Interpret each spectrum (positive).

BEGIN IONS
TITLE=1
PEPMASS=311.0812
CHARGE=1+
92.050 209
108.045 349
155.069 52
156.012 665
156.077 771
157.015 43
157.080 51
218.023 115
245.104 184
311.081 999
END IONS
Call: Sulfadimethoxine, C12H14N4O4S, [M+H]+, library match (level 2). SMILES COc1cc(NS(=O)(=O)c2ccc(N)cc2)nc(OC)n1 Ambiguous: Sulfadoxine (COc1ncnc(NS(=O)(=O)c2ccc(N)cc2)c1OC) fits too. tR 3.2 min.

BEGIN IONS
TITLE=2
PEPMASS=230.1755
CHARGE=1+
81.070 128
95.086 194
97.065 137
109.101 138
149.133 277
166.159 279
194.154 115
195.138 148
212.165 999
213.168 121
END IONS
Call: Ion C12H24NO3+, likely [M+H]+ of C12H23NO3; structure open. Class: Fatty Acyls. tR 3.4 min.
Possible structures for C12H23NO3 [M+H]+ (probability): 12-amino-12-oxododecanoic acid, NC(=O)CCCCCCCCCCC(=O)O (in silico) 0.21; none of these 0.79

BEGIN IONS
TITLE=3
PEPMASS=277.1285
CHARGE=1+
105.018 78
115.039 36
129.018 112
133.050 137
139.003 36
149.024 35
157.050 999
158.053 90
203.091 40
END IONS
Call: [M+H]+ of Triethyl citrate (C12H20O7); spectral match. CCOC(=O)CC(O)(CC(=O)OCC)C(=O)OCC Regioisomers cannot be ruled out by MS2. tR 3.5 min.

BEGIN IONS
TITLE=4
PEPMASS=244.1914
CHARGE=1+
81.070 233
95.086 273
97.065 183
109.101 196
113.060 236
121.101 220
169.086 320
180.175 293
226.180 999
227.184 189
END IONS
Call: Ion formula C13H26NO3+; adduct and structure open. tR 3.8 min.

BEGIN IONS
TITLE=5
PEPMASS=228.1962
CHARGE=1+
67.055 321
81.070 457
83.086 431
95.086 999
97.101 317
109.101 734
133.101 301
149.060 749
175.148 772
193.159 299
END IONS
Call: Ion formula C13H26NO2+; adduct and structure open. tR 3.9 min.

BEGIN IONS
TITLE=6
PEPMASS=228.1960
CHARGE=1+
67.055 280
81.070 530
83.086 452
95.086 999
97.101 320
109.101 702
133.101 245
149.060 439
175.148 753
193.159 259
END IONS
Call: Ion formula C13H26NO2+; adduct and structure open. tR 4.4 min.

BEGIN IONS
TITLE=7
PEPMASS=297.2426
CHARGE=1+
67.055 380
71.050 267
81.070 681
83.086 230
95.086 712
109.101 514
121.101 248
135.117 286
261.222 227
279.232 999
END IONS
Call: Ion formula C18H33O3+; adduct and structure open. tR 4.7 min.

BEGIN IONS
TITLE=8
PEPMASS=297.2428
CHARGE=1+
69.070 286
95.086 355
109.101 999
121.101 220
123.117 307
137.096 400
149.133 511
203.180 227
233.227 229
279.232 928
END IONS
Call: Ion formula C18H33O3+; adduct and structure open. tR 5.2 min.

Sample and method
Acquired on: Q Exactive
Method: C18 positive mode DDA Q Exactive
Run type: pooled QC
Study: Maternal Infant Mouse Antibiotics
